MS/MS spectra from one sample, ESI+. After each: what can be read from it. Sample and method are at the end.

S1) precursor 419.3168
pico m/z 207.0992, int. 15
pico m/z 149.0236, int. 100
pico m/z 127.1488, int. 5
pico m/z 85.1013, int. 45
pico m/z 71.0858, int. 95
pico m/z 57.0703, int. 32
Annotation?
C26H43O4+ fits the precursor and fragments; [M+H]+ of C26H42O4. Structure not assigned.
Assigned peaks: 149.0236: C8H5O3+; 127.1488: C9H19+; 85.1013: C6H13+; 71.0858: C5H11+; 57.0703: C4H9+

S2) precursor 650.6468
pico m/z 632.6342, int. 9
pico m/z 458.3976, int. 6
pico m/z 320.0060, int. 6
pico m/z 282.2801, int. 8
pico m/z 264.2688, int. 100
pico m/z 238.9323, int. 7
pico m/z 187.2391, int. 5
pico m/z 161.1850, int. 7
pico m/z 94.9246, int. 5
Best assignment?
[M+H]+ of Cer 18:1;O2/24:0, C42H83NO3 (rule-based lipid annotation). Double-bond positions are not determined.
Assigned peaks: 632.6342: C42H82NO2+ (H2O lost); 282.2801: C18H36NO+; 264.2688: C18H34N+

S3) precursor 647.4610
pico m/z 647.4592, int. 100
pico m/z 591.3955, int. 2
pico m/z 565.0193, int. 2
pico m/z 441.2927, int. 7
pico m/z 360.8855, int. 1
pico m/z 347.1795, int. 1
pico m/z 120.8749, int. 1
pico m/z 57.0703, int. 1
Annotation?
Ion C42H64O3P+, likely [M+H]+ of C42H63O3P; structure open. Class: Benzene and substituted derivatives. Estimated probability 0.93.
Ranked candidates for C42H63O3P [M+H]+: Irgafos 168, CC(C)(C)c1ccc(OP(Oc2ccc(C(C)(C)C)cc2C(C)(C)C)Oc2ccc(C(C)(C)C)cc2C(C)(C)C)c(C(C)(C)C)c1: 0.42; tris(3,5-ditert-butylphenyl) phosphite, CC(C)(C)c1cc(OP(Oc2cc(C(C)(C)C)cc(C(C)(C)C)c2)Oc2cc(C(C)(C)C)cc(C(C)(C)C)c2)cc(C(C)(C)C)c1: 0.03; something else: 0.55
Assigned peaks: 647.4592: C42H64O3P+ precursor; 591.3955: C38H56O3P+ (C4H8 lost); 347.1795: C27H23+; 57.0703: C4H9+

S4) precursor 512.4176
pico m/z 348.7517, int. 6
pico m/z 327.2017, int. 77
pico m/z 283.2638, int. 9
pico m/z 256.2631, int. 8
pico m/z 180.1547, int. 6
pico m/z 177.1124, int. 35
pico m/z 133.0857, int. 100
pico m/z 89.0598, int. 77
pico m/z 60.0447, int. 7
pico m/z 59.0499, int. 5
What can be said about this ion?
Ion C26H58NO8+, likely [M+NH4]+ of C26H54O8; structure open. Class: Organooxygen compounds. Estimated probability 0.95.
Ranked candidates for C26H54O8 [M+NH4]+: Dodecylheptaglycol, CCCCCCCCCCCCOCCOCCOCCOCCOCCOCCOCCO: 0.30; CCCCCCCCCCC(C)OCCOCCOCCOCCOCCOCCOCCO (in silico): 0.05; something else: 0.65
Assigned peaks: 327.2017: C14H31O8+ (C12H27N lost); 256.2631: C16H34NO+; 177.1124: C8H17O4+; 133.0857: C6H13O3+; 89.0598: C4H9O2+; 59.0499: C3H7O+

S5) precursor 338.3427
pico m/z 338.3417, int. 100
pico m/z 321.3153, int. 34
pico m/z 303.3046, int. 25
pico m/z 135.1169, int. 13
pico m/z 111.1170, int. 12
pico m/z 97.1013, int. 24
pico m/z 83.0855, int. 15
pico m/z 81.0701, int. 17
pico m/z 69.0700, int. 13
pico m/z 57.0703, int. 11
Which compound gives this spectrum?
Lipid FA 22:1 amide (C22H43NO, [M+H]+), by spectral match. Class: fatty acid amide.
Assigned peaks: 338.3417: C22H44NO+ precursor; 321.3153: C22H41O+ (NH3 lost); 303.3046: C22H39+ (H2O + NH3 lost); 135.1169: C10H15+; 111.1170: C8H15+; 97.1013: C7H13+; 83.0855: C6H11+; 81.0701: C6H9+; 69.0700: C5H9+; 57.0703: C4H9+

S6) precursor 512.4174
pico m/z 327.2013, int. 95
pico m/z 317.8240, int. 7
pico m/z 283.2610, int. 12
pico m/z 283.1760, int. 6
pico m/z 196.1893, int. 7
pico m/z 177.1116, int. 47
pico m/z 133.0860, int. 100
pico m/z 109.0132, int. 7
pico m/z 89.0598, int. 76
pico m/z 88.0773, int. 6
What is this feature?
Ion C26H58NO8+, likely [M+NH4]+ of C26H54O8; structure open. Class: Organooxygen compounds. Estimated probability 0.94.
Ranked candidates for C26H54O8 [M+NH4]+: Dodecylheptaglycol, CCCCCCCCCCCCOCCOCCOCCOCCOCCOCCOCCO: 0.30; CCCCCCCCCCC(C)OCCOCCOCCOCCOCCOCCOCCO (in silico): 0.05; something else: 0.65
Assigned peaks: 327.2013: C14H31O8+ (C12H27N lost); 283.1760: C12H27O7+; 177.1116: C8H17O4+; 133.0860: C6H13O3+; 109.0132: C2H5O5+; 89.0598: C4H9O2+

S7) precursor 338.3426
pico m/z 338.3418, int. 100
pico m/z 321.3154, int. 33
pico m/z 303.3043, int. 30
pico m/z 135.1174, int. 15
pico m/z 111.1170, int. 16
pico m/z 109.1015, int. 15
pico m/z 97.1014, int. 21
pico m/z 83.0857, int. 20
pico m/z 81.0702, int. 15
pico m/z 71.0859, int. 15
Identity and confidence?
[M+H]+ of FA 22:1 amide, C22H43NO; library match, given at the level the spectrum supports. Double-bond position and branching are not determined. Class: fatty acid amide.
Assigned peaks: 338.3418: C22H44NO+ precursor; 321.3154: C22H41O+ (NH3 lost); 303.3043: C22H39+ (H2O + NH3 lost); 135.1174: C10H15+; 111.1170: C8H15+; 109.1015: C8H13+; 97.1014: C7H13+; 83.0857: C6H11+; 81.0702: C6H9+; 71.0859: C5H11+

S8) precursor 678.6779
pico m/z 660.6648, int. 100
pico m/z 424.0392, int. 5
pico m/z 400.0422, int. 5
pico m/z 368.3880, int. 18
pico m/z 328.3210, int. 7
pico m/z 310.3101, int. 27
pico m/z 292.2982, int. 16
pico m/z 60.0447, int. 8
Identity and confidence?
The ion is C44H88NO3+. Class: Sphingolipids. Estimated probability 1.00.
Assigned peaks: 660.6648: C44H86NO2+ (H2O lost); 368.3880: C24H50NO+; 328.3210: C20H42NO2+; 310.3101: C20H40NO+; 60.0447: C2H6NO+

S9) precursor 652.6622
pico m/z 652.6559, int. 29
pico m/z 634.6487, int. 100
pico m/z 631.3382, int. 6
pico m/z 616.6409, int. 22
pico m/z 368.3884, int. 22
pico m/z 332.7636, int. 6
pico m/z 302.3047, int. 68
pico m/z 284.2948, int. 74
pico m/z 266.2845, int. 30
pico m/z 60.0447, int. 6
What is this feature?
Lipid Cer 42:0;O2 (C42H85NO3, [M+H]+), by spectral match. (ceramide). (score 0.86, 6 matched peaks).
Assigned peaks: 652.6559: C42H86NO3+ precursor; 634.6487: C42H84NO2+ (H2O lost); 616.6409: C42H82NO+ (2 H2O lost); 368.3884: C24H50NO+; 302.3047: C18H40NO2+; 284.2948: C18H38NO+; 266.2845: C18H36N+

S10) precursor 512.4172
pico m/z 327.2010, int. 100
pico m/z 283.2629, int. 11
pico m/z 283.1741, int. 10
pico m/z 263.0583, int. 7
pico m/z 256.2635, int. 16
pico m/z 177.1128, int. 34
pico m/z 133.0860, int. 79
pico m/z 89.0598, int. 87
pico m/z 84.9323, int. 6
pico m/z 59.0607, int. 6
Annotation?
Ion C26H58NO8+, likely [M+NH4]+ of C26H54O8; structure open. Class: Organooxygen compounds. Estimated probability 0.94.
Ranked candidates for C26H54O8 [M+NH4]+: Dodecylheptaglycol, CCCCCCCCCCCCOCCOCCOCCOCCOCCOCCOCCO: 0.30; CCCCCCCCCCC(C)OCCOCCOCCOCCOCCOCCOCCO (in silico): 0.05; something else: 0.65
Assigned peaks: 327.2010: C14H31O8+ (C12H27N lost); 283.1741: C12H27O7+; 256.2635: C16H34NO+; 177.1128: C8H17O4+; 133.0860: C6H13O3+; 89.0598: C4H9O2+

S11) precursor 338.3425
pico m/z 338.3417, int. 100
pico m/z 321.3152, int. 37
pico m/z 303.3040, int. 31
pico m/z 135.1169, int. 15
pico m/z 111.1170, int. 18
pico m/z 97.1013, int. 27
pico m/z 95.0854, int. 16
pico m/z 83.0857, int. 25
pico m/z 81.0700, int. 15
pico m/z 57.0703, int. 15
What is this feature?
FA 22:1 amide, C22H43NO, [M+H]+ (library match). Belongs to fatty acid amide.
Assigned peaks: 338.3417: C22H44NO+ precursor; 321.3152: C22H41O+ (NH3 lost); 303.3040: C22H39+ (H2O + NH3 lost); 135.1169: C10H15+; 111.1170: C8H15+; 97.1013: C7H13+; 95.0854: C7H11+; 83.0857: C6H11+; 81.0700: C6H9+; 57.0703: C4H9+

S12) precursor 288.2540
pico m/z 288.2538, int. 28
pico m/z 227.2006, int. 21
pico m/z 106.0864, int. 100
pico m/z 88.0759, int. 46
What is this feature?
[M+H]+ of C16H33NO3: Lauryl diethanolamide, CCCCCCCCCCCC(=O)N(CCO)CCO, or an isomer much like it. Class: Fatty Acyls. Estimated probability 0.99.
Ranked candidates for C16H33NO3 [M+H]+: Lauryl diethanolamide, CCCCCCCCCCCC(=O)N(CCO)CCO: 0.16; something else: 0.84
Assigned peaks: 288.2538: C16H34NO3+ precursor; 227.2006: C14H27O2+ (C2H7NO lost); 106.0864: C4H12NO2+ (C12H22O lost); 88.0759: C4H10NO+

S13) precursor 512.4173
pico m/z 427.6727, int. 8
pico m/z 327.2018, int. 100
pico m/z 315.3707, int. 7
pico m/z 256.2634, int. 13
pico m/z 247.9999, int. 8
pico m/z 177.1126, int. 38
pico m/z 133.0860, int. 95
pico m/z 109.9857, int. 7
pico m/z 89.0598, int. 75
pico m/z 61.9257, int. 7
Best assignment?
Ion C26H58NO8+, likely [M+NH4]+ of C26H54O8; structure open. Class: Organooxygen compounds. Estimated probability 0.94.
Ranked candidates for C26H54O8 [M+NH4]+: Dodecylheptaglycol, CCCCCCCCCCCCOCCOCCOCCOCCOCCOCCOCCO: 0.30; CCCCCCCCCCC(C)OCCOCCOCCOCCOCCOCCOCCO (in silico): 0.05; something else: 0.65
Assigned peaks: 327.2018: C14H31O8+ (C12H27N lost); 256.2634: C16H34NO+; 177.1126: C8H17O4+; 133.0860: C6H13O3+; 89.0598: C4H9O2+

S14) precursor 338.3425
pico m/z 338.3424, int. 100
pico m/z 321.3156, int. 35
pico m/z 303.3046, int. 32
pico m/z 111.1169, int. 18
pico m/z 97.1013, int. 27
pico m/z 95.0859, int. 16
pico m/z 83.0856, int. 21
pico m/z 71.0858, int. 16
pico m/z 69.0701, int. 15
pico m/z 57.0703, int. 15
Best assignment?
Lipid FA 22:1 amide (C22H43NO, [M+H]+), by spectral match. Class: fatty acid amide.
Assigned peaks: 338.3424: C22H44NO+ precursor; 321.3156: C22H41O+ (NH3 lost); 303.3046: C22H39+ (H2O + NH3 lost); 111.1169: C8H15+; 97.1013: C7H13+; 95.0859: C7H11+; 83.0856: C6H11+; 71.0858: C5H11+; 69.0701: C5H9+; 57.0703: C4H9+

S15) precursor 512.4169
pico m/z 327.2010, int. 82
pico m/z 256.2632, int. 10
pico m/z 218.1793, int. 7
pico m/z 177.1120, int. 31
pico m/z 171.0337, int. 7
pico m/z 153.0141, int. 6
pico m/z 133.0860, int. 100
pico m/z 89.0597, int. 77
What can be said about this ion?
Ion C26H58NO8+, likely [M+NH4]+ of C26H54O8; structure open. Class: Organooxygen compounds. Estimated probability 0.95.
Ranked candidates for C26H54O8 [M+NH4]+: Dodecylheptaglycol, CCCCCCCCCCCCOCCOCCOCCOCCOCCOCCOCCO: 0.30; CCCCCCCCCCC(C)OCCOCCOCCOCCOCCOCCOCCO (in silico): 0.05; something else: 0.65
Assigned peaks: 327.2010: C14H31O8+ (C12H27N lost); 256.2632: C16H34NO+; 177.1120: C8H17O4+; 133.0860: C6H13O3+; 89.0597: C4H9O2+

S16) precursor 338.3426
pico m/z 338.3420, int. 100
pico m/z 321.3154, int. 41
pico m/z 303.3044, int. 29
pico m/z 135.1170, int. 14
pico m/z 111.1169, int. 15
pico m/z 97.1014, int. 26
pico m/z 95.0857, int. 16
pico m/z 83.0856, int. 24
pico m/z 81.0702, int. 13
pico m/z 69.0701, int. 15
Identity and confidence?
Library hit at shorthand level: FA 22:1 amide | C22H43NO | [M+H]+. Class: fatty acid amide.
Assigned peaks: 338.3420: C22H44NO+ precursor; 321.3154: C22H41O+ (NH3 lost); 303.3044: C22H39+ (H2O + NH3 lost); 135.1170: C10H15+; 111.1169: C8H15+; 97.1014: C7H13+; 95.0857: C7H11+; 83.0856: C6H11+; 81.0702: C6H9+; 69.0701: C5H9+

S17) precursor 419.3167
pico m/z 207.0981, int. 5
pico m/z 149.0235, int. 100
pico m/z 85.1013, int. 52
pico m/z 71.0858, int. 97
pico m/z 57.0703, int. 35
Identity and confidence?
Level 4: C26H42O4 | [M+H]+.
Assigned peaks: 149.0235: C8H5O3+; 85.1013: C6H13+; 71.0858: C5H11+; 57.0703: C4H9+

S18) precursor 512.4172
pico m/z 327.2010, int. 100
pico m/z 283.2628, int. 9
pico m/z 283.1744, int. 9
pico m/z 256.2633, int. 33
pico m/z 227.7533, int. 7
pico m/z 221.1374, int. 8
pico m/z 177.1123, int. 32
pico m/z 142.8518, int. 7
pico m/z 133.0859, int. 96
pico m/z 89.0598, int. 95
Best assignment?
The ion is C26H58NO8+. Class: Organooxygen compounds. Estimated probability 0.99.
Assigned peaks: 327.2010: C14H31O8+ (C12H27N lost); 283.1744: C12H27O7+; 256.2633: C16H34NO+; 177.1123: C8H17O4+; 133.0859: C6H13O3+; 89.0598: C4H9O2+

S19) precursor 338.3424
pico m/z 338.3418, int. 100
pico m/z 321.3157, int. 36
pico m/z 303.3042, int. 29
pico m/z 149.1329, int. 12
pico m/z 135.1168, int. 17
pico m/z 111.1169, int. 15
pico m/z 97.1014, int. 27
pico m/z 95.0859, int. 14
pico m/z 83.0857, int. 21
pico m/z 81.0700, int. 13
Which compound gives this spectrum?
C22H43NO, seen as [M+H]+: FA 22:1 amide. Double-bond position and branching are not determined. Class: fatty acid amide.
Assigned peaks: 338.3418: C22H44NO+ precursor; 321.3157: C22H41O+ (NH3 lost); 303.3042: C22H39+ (H2O + NH3 lost); 149.1329: C11H17+ (C11H27NO lost); 135.1168: C10H15+; 111.1169: C8H15+; 97.1014: C7H13+; 95.0859: C7H11+; 83.0857: C6H11+; 81.0700: C6H9+

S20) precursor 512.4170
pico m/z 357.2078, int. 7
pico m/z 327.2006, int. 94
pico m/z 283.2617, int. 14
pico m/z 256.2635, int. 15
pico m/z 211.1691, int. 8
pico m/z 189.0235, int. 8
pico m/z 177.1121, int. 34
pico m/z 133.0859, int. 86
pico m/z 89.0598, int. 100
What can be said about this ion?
Ion C26H58NO8+, likely [M+NH4]+ of C26H54O8; structure open. Class: Organooxygen compounds. Estimated probability 0.95.
Ranked candidates for C26H54O8 [M+NH4]+: Dodecylheptaglycol, CCCCCCCCCCCCOCCOCCOCCOCCOCCOCCOCCO: 0.30; CCCCCCCCCCC(C)OCCOCCOCCOCCOCCOCCOCCO (in silico): 0.05; something else: 0.65
Assigned peaks: 327.2006: C14H31O8+ (C12H27N lost); 256.2635: C16H34NO+; 211.1691: C13H23O2+; 177.1121: C8H17O4+; 133.0859: C6H13O3+; 89.0598: C4H9O2+

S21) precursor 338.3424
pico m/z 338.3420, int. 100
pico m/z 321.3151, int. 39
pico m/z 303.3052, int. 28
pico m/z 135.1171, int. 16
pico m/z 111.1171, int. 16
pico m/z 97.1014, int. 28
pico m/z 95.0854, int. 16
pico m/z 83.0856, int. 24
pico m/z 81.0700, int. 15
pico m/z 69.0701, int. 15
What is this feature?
FA 22:1 amide, C22H43NO, [M+H]+ (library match). (fatty acid amide).
Assigned peaks: 338.3420: C22H44NO+ precursor; 321.3151: C22H41O+ (NH3 lost); 303.3052: C22H39+ (H2O + NH3 lost); 135.1171: C10H15+; 111.1171: C8H15+; 97.1014: C7H13+; 95.0854: C7H11+; 83.0856: C6H11+; 81.0700: C6H9+; 69.0701: C5H9+

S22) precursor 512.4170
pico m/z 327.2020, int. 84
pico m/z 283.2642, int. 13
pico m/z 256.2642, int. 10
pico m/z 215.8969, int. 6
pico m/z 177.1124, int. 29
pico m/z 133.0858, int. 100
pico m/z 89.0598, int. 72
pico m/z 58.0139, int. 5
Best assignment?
Ion C26H58NO8+, likely [M+NH4]+ of C26H54O8; structure open. Class: Organooxygen compounds. Estimated probability 0.95.
Ranked candidates for C26H54O8 [M+NH4]+: Dodecylheptaglycol, CCCCCCCCCCCCOCCOCCOCCOCCOCCOCCOCCO: 0.30; CCCCCCCCCCC(C)OCCOCCOCCOCCOCCOCCOCCO (in silico): 0.05; something else: 0.65
Assigned peaks: 327.2020: C14H31O8+ (C12H27N lost); 256.2642: C16H34NO+; 177.1124: C8H17O4+; 133.0858: C6H13O3+; 89.0598: C4H9O2+

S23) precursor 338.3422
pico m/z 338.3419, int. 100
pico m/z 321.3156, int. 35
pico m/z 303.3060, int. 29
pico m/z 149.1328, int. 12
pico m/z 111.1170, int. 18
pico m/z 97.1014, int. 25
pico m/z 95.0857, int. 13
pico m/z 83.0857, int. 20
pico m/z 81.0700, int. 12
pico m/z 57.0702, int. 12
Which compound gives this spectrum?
FA 22:1 amide, C22H43NO, [M+H]+ (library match). (fatty acid amide).
Assigned peaks: 338.3419: C22H44NO+ precursor; 321.3156: C22H41O+ (NH3 lost); 303.3060: C22H39+ (H2O + NH3 lost); 149.1328: C11H17+ (C11H27NO lost); 111.1170: C8H15+; 97.1014: C7H13+; 95.0857: C7H11+; 83.0857: C6H11+; 81.0700: C6H9+; 57.0702: C4H9+

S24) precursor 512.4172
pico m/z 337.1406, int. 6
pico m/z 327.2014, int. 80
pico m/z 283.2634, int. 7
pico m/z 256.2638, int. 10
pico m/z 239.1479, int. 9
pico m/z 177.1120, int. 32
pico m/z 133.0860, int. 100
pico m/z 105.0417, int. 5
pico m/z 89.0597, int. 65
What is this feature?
Ion C26H58NO8+, likely [M+NH4]+ of C26H54O8; structure open. Class: Organooxygen compounds. Estimated probability 0.95.
Ranked candidates for C26H54O8 [M+NH4]+: Dodecylheptaglycol, CCCCCCCCCCCCOCCOCCOCCOCCOCCOCCOCCO: 0.30; CCCCCCCCCCC(C)OCCOCCOCCOCCOCCOCCOCCO (in silico): 0.05; something else: 0.65
Assigned peaks: 327.2014: C14H31O8+ (C12H27N lost); 256.2638: C16H34NO+; 177.1120: C8H17O4+; 133.0860: C6H13O3+; 89.0597: C4H9O2+

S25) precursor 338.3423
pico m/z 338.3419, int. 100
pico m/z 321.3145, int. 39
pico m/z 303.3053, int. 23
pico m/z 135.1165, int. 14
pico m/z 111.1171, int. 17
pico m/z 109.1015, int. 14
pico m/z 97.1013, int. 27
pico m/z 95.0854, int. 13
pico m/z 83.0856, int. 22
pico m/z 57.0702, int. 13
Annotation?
FA 22:1 amide, C22H43NO, [M+H]+ (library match). Compound class: fatty acid amide.
Assigned peaks: 338.3419: C22H44NO+ precursor; 321.3145: C22H41O+ (NH3 lost); 303.3053: C22H39+ (H2O + NH3 lost); 135.1165: C10H15+; 111.1171: C8H15+; 109.1015: C8H13+; 97.1013: C7H13+; 95.0854: C7H11+; 83.0856: C6H11+; 57.0702: C4H9+

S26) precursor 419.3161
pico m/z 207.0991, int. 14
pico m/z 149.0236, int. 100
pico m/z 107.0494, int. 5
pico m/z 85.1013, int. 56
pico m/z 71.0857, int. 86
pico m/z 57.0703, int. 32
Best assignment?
Precursor ion composition C26H43O4+; no structure assigned.
Assigned peaks: 149.0236: C8H5O3+; 107.0494: C7H7O+; 85.1013: C6H13+; 71.0857: C5H11+; 57.0703: C4H9+

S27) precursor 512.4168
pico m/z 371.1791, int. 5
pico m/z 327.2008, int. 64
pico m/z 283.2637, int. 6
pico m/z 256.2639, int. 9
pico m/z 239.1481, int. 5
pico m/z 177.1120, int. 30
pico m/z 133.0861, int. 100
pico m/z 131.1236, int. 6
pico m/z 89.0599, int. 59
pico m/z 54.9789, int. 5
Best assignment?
Ion C26H58NO8+, likely [M+NH4]+ of C26H54O8; structure open. Class: Organooxygen compounds. Estimated probability 0.94.
Ranked candidates for C26H54O8 [M+NH4]+: Dodecylheptaglycol, CCCCCCCCCCCCOCCOCCOCCOCCOCCOCCOCCO: 0.30; CCCCCCCCCCC(C)OCCOCCOCCOCCOCCOCCOCCO (in silico): 0.05; something else: 0.65
Assigned peaks: 327.2008: C14H31O8+ (C12H27N lost); 256.2639: C16H34NO+; 239.1481: C10H23O6+; 177.1120: C8H17O4+; 133.0861: C6H13O3+; 89.0599: C4H9O2+

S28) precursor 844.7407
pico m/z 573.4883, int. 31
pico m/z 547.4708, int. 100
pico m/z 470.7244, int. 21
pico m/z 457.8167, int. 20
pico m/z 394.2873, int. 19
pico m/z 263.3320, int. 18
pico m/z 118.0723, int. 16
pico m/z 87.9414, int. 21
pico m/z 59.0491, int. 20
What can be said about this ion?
Level 3: TG 50:4 | C53H94O6 | [M+NH4]+.
Assigned peaks: 573.4883: C37H65O4+; 547.4708: C35H63O4+; 394.2873: C27H38O2+•; 59.0491: C3H7O+

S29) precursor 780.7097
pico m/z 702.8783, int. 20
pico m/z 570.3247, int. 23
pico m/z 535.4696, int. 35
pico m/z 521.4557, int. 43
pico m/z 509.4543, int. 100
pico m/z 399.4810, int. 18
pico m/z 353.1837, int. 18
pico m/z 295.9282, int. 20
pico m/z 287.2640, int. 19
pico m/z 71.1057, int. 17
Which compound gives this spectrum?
triacylglycerol; TG 45:1; C48H90O6; [M+NH4]+.
Assigned peaks: 521.4557: C33H61O4+

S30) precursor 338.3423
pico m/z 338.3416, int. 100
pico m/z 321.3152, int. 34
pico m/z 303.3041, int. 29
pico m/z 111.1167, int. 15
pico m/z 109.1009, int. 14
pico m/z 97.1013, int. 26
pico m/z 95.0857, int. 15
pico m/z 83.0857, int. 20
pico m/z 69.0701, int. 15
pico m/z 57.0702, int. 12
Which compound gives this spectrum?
[M+H]+ of FA 22:1 amide, C22H43NO; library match, given at the level the spectrum supports. (fatty acid amide).
Assigned peaks: 338.3416: C22H44NO+ precursor; 321.3152: C22H41O+ (NH3 lost); 303.3041: C22H39+ (H2O + NH3 lost); 111.1167: C8H15+; 109.1009: C8H13+; 97.1013: C7H13+; 95.0857: C7H11+; 83.0857: C6H11+; 69.0701: C5H9+; 57.0702: C4H9+

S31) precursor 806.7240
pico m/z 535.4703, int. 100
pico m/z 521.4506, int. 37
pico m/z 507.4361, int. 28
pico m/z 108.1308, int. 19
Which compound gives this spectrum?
Ion C50H96NO6+, likely [M+NH4]+ of C50H92O6; structure open. Class: Glycerolipids. Estimated probability 0.99.
Assigned peaks: 535.4703: C34H63O4+

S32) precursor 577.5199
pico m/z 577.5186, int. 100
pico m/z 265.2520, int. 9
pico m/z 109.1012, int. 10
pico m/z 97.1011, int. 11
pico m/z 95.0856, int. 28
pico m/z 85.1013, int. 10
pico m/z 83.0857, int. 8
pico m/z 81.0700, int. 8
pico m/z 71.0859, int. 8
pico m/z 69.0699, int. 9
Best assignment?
The ion is C37H69O4+. Class: Glycerolipids. Estimated probability 1.00.
Assigned peaks: 577.5186: C37H69O4+ precursor; 265.2520: C18H33O+; 109.1012: C8H13+; 97.1011: C7H13+; 95.0856: C7H11+; 85.1013: C6H13+; 83.0857: C6H11+; 81.0700: C6H9+; 71.0859: C5H11+; 69.0699: C5H9+

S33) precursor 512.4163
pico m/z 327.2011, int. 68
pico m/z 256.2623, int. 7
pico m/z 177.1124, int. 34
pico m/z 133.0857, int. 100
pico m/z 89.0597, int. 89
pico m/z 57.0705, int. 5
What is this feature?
Ion C26H58NO8+, likely [M+NH4]+ of C26H54O8; structure open. Class: Organooxygen compounds. Estimated probability 0.96.
Ranked candidates for C26H54O8 [M+NH4]+: Dodecylheptaglycol, CCCCCCCCCCCCOCCOCCOCCOCCOCCOCCOCCO: 0.30; CCCCCCCCCCC(C)OCCOCCOCCOCCOCCOCCOCCO (in silico): 0.05; something else: 0.65
Assigned peaks: 327.2011: C14H31O8+ (C12H27N lost); 177.1124: C8H17O4+; 133.0857: C6H13O3+; 89.0597: C4H9O2+; 57.0705: C4H9+

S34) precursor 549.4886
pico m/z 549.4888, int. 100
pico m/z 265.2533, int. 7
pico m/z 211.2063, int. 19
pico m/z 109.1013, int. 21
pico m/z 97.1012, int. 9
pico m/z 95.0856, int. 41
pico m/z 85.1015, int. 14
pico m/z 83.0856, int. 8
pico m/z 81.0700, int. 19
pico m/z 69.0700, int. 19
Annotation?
The ion is C35H65O4+. Class: Glycerolipids. Estimated probability 0.99.
Assigned peaks: 549.4888: C35H65O4+ precursor; 265.2533: C18H33O+; 211.2063: C14H27O+; 109.1013: C8H13+; 97.1012: C7H13+; 95.0856: C7H11+; 85.1015: C6H13+; 83.0856: C6H11+; 81.0700: C6H9+; 69.0700: C5H9+

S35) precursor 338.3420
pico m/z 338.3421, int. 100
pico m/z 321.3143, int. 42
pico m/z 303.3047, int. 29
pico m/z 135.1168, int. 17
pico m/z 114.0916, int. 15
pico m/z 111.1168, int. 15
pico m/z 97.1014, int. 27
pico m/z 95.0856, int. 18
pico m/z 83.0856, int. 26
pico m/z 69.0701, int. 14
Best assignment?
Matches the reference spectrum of FA 22:1 amide: C22H43NO, ion [M+H]+. Class: fatty acid amide.
Assigned peaks: 338.3421: C22H44NO+ precursor; 321.3143: C22H41O+ (NH3 lost); 303.3047: C22H39+ (H2O + NH3 lost); 135.1168: C10H15+; 114.0916: C6H12NO+; 111.1168: C8H15+; 97.1014: C7H13+; 95.0856: C7H11+; 83.0856: C6H11+; 69.0701: C5H9+

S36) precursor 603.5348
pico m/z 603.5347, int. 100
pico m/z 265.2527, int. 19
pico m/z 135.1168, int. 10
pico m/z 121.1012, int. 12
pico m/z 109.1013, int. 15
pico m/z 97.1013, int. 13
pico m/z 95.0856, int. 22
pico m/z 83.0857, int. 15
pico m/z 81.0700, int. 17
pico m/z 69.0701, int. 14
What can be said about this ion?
The ion is C39H71O4+. Class: Glycerolipids. Estimated probability 1.00.
Assigned peaks: 603.5347: C39H71O4+ precursor; 265.2527: C18H33O+; 135.1168: C10H15+; 121.1012: C9H13+; 109.1013: C8H13+; 97.1013: C7H13+; 95.0856: C7H11+; 83.0857: C6H11+; 81.0700: C6H9+; 69.0701: C5H9+

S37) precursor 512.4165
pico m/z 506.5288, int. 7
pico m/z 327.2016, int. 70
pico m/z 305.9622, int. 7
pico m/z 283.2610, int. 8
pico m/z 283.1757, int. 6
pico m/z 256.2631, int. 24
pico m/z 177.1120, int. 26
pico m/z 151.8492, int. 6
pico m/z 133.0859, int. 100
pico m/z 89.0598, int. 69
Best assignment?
The ion is C26H58NO8+. Class: Organooxygen compounds. Estimated probability 0.99.
Assigned peaks: 327.2016: C14H31O8+ (C12H27N lost); 283.1757: C12H27O7+; 256.2631: C16H34NO+; 177.1120: C8H17O4+; 133.0859: C6H13O3+; 89.0598: C4H9O2+

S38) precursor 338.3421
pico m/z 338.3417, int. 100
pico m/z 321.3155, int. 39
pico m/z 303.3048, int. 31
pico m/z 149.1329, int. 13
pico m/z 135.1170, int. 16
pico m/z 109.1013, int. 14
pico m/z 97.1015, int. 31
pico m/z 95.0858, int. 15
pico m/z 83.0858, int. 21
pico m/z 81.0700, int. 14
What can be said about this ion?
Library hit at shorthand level: FA 22:1 amide | C22H43NO | [M+H]+. Compound class: fatty acid amide.
Assigned peaks: 338.3417: C22H44NO+ precursor; 321.3155: C22H41O+ (NH3 lost); 303.3048: C22H39+ (H2O + NH3 lost); 149.1329: C11H17+ (C11H27NO lost); 135.1170: C10H15+; 109.1013: C8H13+; 97.1015: C7H13+; 95.0858: C7H11+; 83.0858: C6H11+; 81.0700: C6H9+

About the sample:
Organism or sample type: Homo sapiens
MS platform: Thermo Q Exactive Orbitrap
Material: LNCaP AI cells
Strain: LNCaP AI
Extract: butanol-methanol (1:1)
Method: positive polarity, reversed-phase C18
Sample: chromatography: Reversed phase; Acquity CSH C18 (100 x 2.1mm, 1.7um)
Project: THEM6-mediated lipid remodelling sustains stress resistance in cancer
